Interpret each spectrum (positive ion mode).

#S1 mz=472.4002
**TOP (> 70 %)** 472.4007 [C27H54NO5+ precursor]
**HIGH (30–70 %)** 85.0279 [C4H5O2+]
**MID (10–30 %)** 144.1017 [C7H14NO2+] 395.3186 [C24H43O4+ (C3H11NO lost)]
**LOW (≤ 10 %)** 107.0853 [C8H11+] 149.1359 161.1299 167.1450 255.1629 285.2195 297.2053 325.2325 340.2557 456.2403
Which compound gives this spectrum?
[M+H]+ of CAR 20:0;O, C27H53NO5 (rule-based lipid annotation). Only the carbons, unsaturation and extra oxygens of the chain are known. RT = 352 s

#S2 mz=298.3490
**TOP (> 70 %)** 298.3483 [C20H44N+ precursor]
**MID (10–30 %)** 158.1916 [C10H24N+] 186.2231 [C12H28N+]
**LOW (≤ 10 %)** 156.1786 159.1946 187.2286
Identity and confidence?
The ion is C20H44N+. RT = 397 s

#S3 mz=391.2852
**TOP (> 70 %)** 309.2588 [C23H33+ (CH6O4 lost)]
**HIGH (30–70 %)** 145.1018 [C11H13+] 355.2640 [C24H35O2+ (2 H2O lost)]
**MID (10–30 %)** 147.1174 [C11H15+] 149.1333 [C11H17+] 159.1175 [C12H15+] 161.1329 [C12H17+] 199.1494 [C15H19+] 201.1646 [C15H21+] 213.1647 [C16H21+] 215.1805 [C16H23+] 227.1811 [C17H23+] 310.2622 337.2539 [C24H33O+ (3 H2O lost)]
What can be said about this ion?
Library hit: 12-Ketolithocholic acid; C24H38O4; [M+H]+; CC(CCC(=O)O)C1CCC2C3CCC4CC(O)CCC4(C)C3CC(=O)C12C. RT = 338 s

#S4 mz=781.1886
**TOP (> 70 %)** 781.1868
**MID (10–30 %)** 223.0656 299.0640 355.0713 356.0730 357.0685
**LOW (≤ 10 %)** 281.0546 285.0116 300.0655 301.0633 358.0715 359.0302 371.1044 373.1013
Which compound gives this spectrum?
Unknown. RT = 596 s

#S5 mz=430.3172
**TOP (> 70 %)** 85.0280 [C4H5O2+] 430.3170 [C23H44NO6+ precursor]
**HIGH (30–70 %)** 287.2215 [C16H31O4+]
**MID (10–30 %)** 144.1025 [C7H14NO2+] 205.1962 [C15H25+] 223.2070 [C15H27O+] 269.2121 [C16H29O3+] 325.2390 [C19H33O4+]
**LOW (≤ 10 %)** 121.1013 [C9H13+] 135.1171 [C10H15+] 149.1318 [C11H17+] 251.2007 [C16H27O2+] 288.2262 353.2351 [C20H33O5+ (C3H11NO lost)]
Annotation?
CAR 16:1;O2, C23H43NO6, [M+H]+; acylcarnitine by its class-specific fragments. Only the carbons, unsaturation and extra oxygens of the chain are known. RT = 307 s

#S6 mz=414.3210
**TOP (> 70 %)** 414.3200 [C23H44NO5+ precursor]
**HIGH (30–70 %)** 211.2061 [C14H27O+]
**MID (10–30 %)** 85.0284 [C4H5O2+] 95.0860 [C7H11+] 109.1008 [C8H13+] 119.0849 [C9H11+] 123.1168 [C9H15+] 137.1329 [C10H17+] 193.1973 355.2647 395.2980
**LOW (≤ 10 %)** 97.1020 [C7H13+] 107.0857 [C8H11+] 212.2132
What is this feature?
Lipid: CAR 16:1;O (C23H43NO5, [M+H]+). RT = 348 s

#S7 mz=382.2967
**TOP (> 70 %)** 85.0282 [C4H5O2+] 382.2962 [C22H40NO4+ precursor]
**HIGH (30–70 %)** 109.1016 [C8H13+] 144.1023 [C7H14NO2+]
**MID (10–30 %)** 69.0686 81.0692 [C6H9+] 83.0847 [C6H11+] 111.1161 [C8H15+] 123.1178 [C9H15+] 147.1176 [C11H15+] 153.1283 [C10H17O+]
**LOW (≤ 10 %)** 95.0861 [C7H11+] 161.1336 [C12H17+] 255.1608 [C14H23O4+]
Annotation?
The ion is C22H40NO4+. RT = 330 s

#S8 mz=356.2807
**TOP (> 70 %)** 85.0284 [C4H5O2+]
**MID (10–30 %)** 95.0857 [C7H11+] 97.1015 [C7H13+] 105.0677 121.1009 [C9H13+] 147.1172 [C11H15+] 161.1335 [C12H17+] 195.1754 [C13H23O+] 213.1886 243.2113 [C18H27+] 297.2078 [C17H29O4+ (C3H9N lost)] 356.2785 [C20H38NO4+ precursor]
**LOW (≤ 10 %)** 119.0854 [C9H11+] 133.0993
Identity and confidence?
The ion is C20H38NO4+. RT = 330 s

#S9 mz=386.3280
**TOP (> 70 %)** 85.0285 [C4H5O2+]
**HIGH (30–70 %)** 386.3292 [C22H44NO4+ precursor]
**MID (10–30 %)** 144.1024 [C7H14NO2+] 327.2529 [C19H35O4+ (C3H9N lost)]
**LOW (≤ 10 %)** 85.1021 95.0843 109.1021 [C8H13+] 111.1168 [C8H15+] 123.1159 [C9H15+] 135.1160 137.1334 145.1028 151.1477 328.2569
Annotation?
Fragments are those of a acylcarnitine. Mass fits CAR 15:0, C22H43NO4, as [M+H]+. Branching and the place of the chain on the backbone are not determined. RT = 369 s

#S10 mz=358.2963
**TOP (> 70 %)** 85.0280 [C4H5O2+]
**HIGH (30–70 %)** 358.2960 [C20H40NO4+ precursor]
**MID (10–30 %)** 144.1026 [C7H14NO2+] 299.2227 [C17H31O4+ (C3H9N lost)]
**LOW (≤ 10 %)** 86.0318 197.1906 [C13H25O+]
Which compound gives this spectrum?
Lipid: CAR 13:0 (C20H39NO4, [M+H]+). The spectrum gives chain length, not branching or attachment site. RT = 342 s

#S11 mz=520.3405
**TOP (> 70 %)** 184.0744 [C5H15NO4P+]
**MID (10–30 %)** 104.1071 [C5H14NO+] 520.3375 [C26H51NO7P+ precursor]
**LOW (≤ 10 %)** 86.0950 125.0000 [C2H6O4P+] 185.0782 502.3269 [C26H49NO6P+ (H2O lost)] 517.3509
Identity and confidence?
Fragments are those of a lysophosphatidylcholine. Mass fits LPC 18:2, C26H50NO7P, as [M+H]+. Double-bond position and branching are not determined. RT = 378 s

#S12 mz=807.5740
**TOP (> 70 %)** 415.2832
**MID (10–30 %)** 357.2804 [C24H37O2+] 413.2680 416.2867 433.2939
**LOW (≤ 10 %)** 358.2844 414.2711 417.2899 434.2974 608.4195 608.9207
Best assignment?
The ion is C48H80NaO8+. Class: Steroids and steroid derivatives. RT = 359 s

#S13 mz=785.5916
**TOP (> 70 %)** 357.2801 [C24H37O2+]
**MID (10–30 %)** 339.2693 [C24H35O+] 358.2839
**LOW (≤ 10 %)** 340.2739 359.2874 375.2899 [C24H39O3+]
Annotation?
The ion is C48H81O8+. RT = 335 s.
Ranked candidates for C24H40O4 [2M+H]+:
- ChenoDeoxyCholic acid, CC(CCC(=O)O)C1CCC2C3C(O)CC4CC(O)CCC4(C)C3CCC12C (0.30)
- Hyodeoxycholic acid, CC(CCC(=O)O)C1CCC2C3CC(O)C4CC(O)CCC4(C)C3CCC12C (0.06)
- other (0.64)

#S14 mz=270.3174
**TOP (> 70 %)** 270.3171 [C18H40N+ precursor]
**HIGH (30–70 %)** 158.1914 [C10H24N+]
**LOW (≤ 10 %)** 156.1744 [C10H22N+] 221.1245
Identity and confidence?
The ion is C18H40N+. RT = 364 s

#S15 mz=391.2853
**TOP (> 70 %)** 215.1806 [C16H23+] 309.2592 [C23H33+ (CH6O4 lost)] 327.2687 [C23H35O+ (CH2O2 + H2O lost)] 355.2641 [C24H35O2+ (2 H2O lost)]
**HIGH (30–70 %)** 107.0854 [C8H11+] 133.1020 [C10H13+] 145.1019 [C11H13+] 147.1171 [C11H15+] 159.1172 [C12H15+] 161.1334 [C12H17+] 199.1490 [C15H19+] 201.1655 [C15H21+] 213.1648 [C16H21+] 337.2526 [C24H33O+ (3 H2O lost)]
What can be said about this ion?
Putatively 12-Ketolithocholic acid (C24H38O4, [M+H]+): CC(CCC(=O)O)C1CCC2C3CCC4CC(O)CCC4(C)C3CC(=O)C12C Isomers are not excluded. RT = 327 s

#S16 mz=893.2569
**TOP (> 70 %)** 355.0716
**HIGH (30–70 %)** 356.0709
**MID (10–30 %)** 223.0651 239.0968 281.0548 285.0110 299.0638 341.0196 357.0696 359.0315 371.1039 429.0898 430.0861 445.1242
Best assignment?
Unknown. RT = 622 s

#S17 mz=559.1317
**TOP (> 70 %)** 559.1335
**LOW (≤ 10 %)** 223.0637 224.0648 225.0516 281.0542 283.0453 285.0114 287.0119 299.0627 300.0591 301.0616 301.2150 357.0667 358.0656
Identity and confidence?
Unknown. RT = 502 s

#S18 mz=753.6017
**TOP (> 70 %)** 359.2957 [C24H39O2+]
**MID (10–30 %)** 163.1485 [C12H19+] 341.2840 [C24H37O+] 360.3039 [C24H40O2+•]
**LOW (≤ 10 %)** 135.1169 [C10H15+] 151.1129 [C10H15O+] 177.1277 [C12H17O+] 177.1649 [C13H21+] 195.1391 [C12H19O2+] 203.1829 209.1552 [C13H21O2+] 223.1714 [C14H23O2+] 249.1831 323.2761 [C24H35+]
Which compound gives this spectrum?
The ion is C48H81O6+. RT = 416 s

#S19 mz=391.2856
**TOP (> 70 %)** 215.1810 [C16H23+]
**HIGH (30–70 %)** 147.1182 [C11H15+] 327.2697 [C23H35O+ (CH2O2 + H2O lost)] 355.2622 [C24H35O2+ (2 H2O lost)]
**MID (10–30 %)** 107.0860 [C8H11+] 119.0860 [C9H11+] 159.1176 [C12H15+] 161.1326 [C12H17+] 171.1180 [C13H15+] 201.1661 309.2623 328.2742 337.2527 [C24H33O+ (3 H2O lost)] 373.2763 [C24H37O3+ (H2O lost)]
What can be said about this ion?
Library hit: 12-Ketolithocholic acid; C24H38O4; [M+H]+; CC(CCC(=O)O)C1CCC2C3CCC4CC(O)CCC4(C)C3CC(=O)C12C. Stereochemistry is not determined. RT = 321 s

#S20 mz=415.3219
**TOP (> 70 %)** 397.3113 [C27H41O2+ (H2O lost)]
**HIGH (30–70 %)** 398.3152
**MID (10–30 %)** 85.0278 105.0693 [C8H9+] 109.1007 [C8H13+] 119.0855 [C9H11+] 145.1013 [C11H13+] 147.1180 [C11H15+] 159.1176 [C12H15+] 213.1661 227.1803 [C17H23+] 254.2023 [C19H26+•] 255.2116 [C19H27+] 289.2160 [C19H29O2+]
Annotation?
Putatively trihydroxycholestanoic acid (C27H46O5, [M+H-2H2O]+): CC(CCCC(C)C1CCC2C3C(O)CC4CC(O)CCC4(C)C3CC(O)C12C)C(=O)O. RT = 364 s

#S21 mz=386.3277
**TOP (> 70 %)** 85.0282 [C4H5O2+]
**HIGH (30–70 %)** 327.2539 [C19H35O4+ (C3H9N lost)] 386.3275 [C22H44NO4+ precursor]
**MID (10–30 %)** 144.1019 [C7H14NO2+]
**LOW (≤ 10 %)** 95.0864 [C7H11+] 109.1021 123.1186 145.1038 151.1482 173.1338 [C13H17+] 207.0372 325.2481 328.2570 366.3217
What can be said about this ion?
[M+H]+ of CAR 15:0, C22H43NO4 (rule-based lipid annotation). RT = 366 s

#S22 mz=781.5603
**TOP (> 70 %)** 355.2657 [C24H35O2+] 373.2758 [C24H37O3+]
**HIGH (30–70 %)** 309.2586 [C23H33+] 391.2851 [C24H39O4+]
**MID (10–30 %)** 310.2638 337.2518 [C24H33O+] 356.2666 374.2791
**LOW (≤ 10 %)** 145.1017 327.2740 338.2599 357.2786 [C24H37O2+] 375.2780 392.2917
What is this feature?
The ion is C48H77O8+. RT = 340 s

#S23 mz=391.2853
**TOP (> 70 %)** 309.2588 [C23H33+ (CH6O4 lost)]
**HIGH (30–70 %)** 145.1017 [C11H13+] 355.2643 [C24H35O2+ (2 H2O lost)]
**MID (10–30 %)** 147.1178 [C11H15+] 149.1330 [C11H17+] 159.1176 [C12H15+] 161.1332 [C12H17+] 199.1491 [C15H19+] 201.1646 [C15H21+] 213.1649 [C16H21+] 215.1802 [C16H23+] 227.1809 [C17H23+] 310.2615 337.2542 [C24H33O+ (3 H2O lost)]
Annotation?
[M+H]+, C24H38O4, CC(CCC(=O)O)C1CCC2C3CCC4CC(O)CCC4(C)C3CC(=O)C12C, 12-Ketolithocholic acid [level 2] Isomers are not excluded. RT = 337 s

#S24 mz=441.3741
**TOP (> 70 %)** 95.0852 [C7H11+] 135.1173 [C10H15+] 161.1334 [C12H17+] 163.1491 [C12H19+] 203.1807 [C15H23+] 229.1966 [C17H25+]
**HIGH (30–70 %)** 107.0857 [C8H11+] 121.1014 [C9H13+] 133.1019 [C10H13+] 147.1174 [C11H15+] 149.1336 [C11H17+] 175.1495 [C13H19+] 189.1651 [C14H21+] 215.1809 [C16H23+]
Identity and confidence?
Putatively Soyaspongenol C (C30H48O2, [M+H]+): C1C=C2C3CC(C)(C)C=CC3(C)CCC2(C)C2(C)CCC3C(C)(CO)C(O)CCC3(C)C12. RT = 437 s

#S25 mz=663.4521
**TOP (> 70 %)** 495.2689 [C30H40O4P+]
**HIGH (30–70 %)** 439.2061 [C26H32O4P+] 551.3286 [C34H48O4P+] 607.3923 [C38H56O4P+ (C4H8 lost)]
**MID (10–30 %)** 440.2072 496.2738 552.3343 608.3921 663.4576 [C42H64O4P+ precursor]
**LOW (≤ 10 %)** 190.9041 383.1370 497.2858 553.3386 609.4009
Best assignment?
[M+H]+, C42H63O4P, CC(C)(C)c1ccc(OP(=O)(Oc2ccc(C(C)(C)C)cc2C(C)(C)C)Oc2ccc(C(C)(C)C)cc2C(C)(C)C)c(C(C)(C)C)c1, Tris(2,4-di-tert-butylphenyl)phosphate [level 2]. RT = 670 s

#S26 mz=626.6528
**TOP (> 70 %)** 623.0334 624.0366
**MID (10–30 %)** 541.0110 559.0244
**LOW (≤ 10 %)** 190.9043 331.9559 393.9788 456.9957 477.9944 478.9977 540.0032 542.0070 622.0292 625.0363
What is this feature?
No confident match or formula. RT = 629 s

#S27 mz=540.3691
**TOP (> 70 %)** 166.0864 [C9H12NO2+]
**HIGH (30–70 %)** 120.0808 [C8H10N+] 321.2585 [C24H33+] 339.2694 [C24H35O+] 504.3486 [C33H46NO3+ (2 H2O lost)]
**MID (10–30 %)** 167.0889 215.1806 [C16H23+] 248.1323 505.3536
**LOW (≤ 10 %)** 161.1354 184.0705 229.1585 [C16H21O+] 340.2730 483.2498
Annotation?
Neutral formula C33H49NO5 ([M+H]+); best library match Phe-DCA, SMILES CC(CCC(=O)NC(Cc1ccccc1)C(=O)O)C1CCC2C3CCC4CC(O)CCC4(C)C3CC(O)C12C. Ambiguous: Phenylalanine conjugated chenodeoxycholic acid (CC(CCC(=O)NC(Cc1ccccc1)C(=O)O)C1CCC2C3C(O)CC4CC(O)CCC4(C)C3CCC12C) fits too. RT = 377 s

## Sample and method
Organism: Acinonyx jubatus
Acquired on: maXis
Study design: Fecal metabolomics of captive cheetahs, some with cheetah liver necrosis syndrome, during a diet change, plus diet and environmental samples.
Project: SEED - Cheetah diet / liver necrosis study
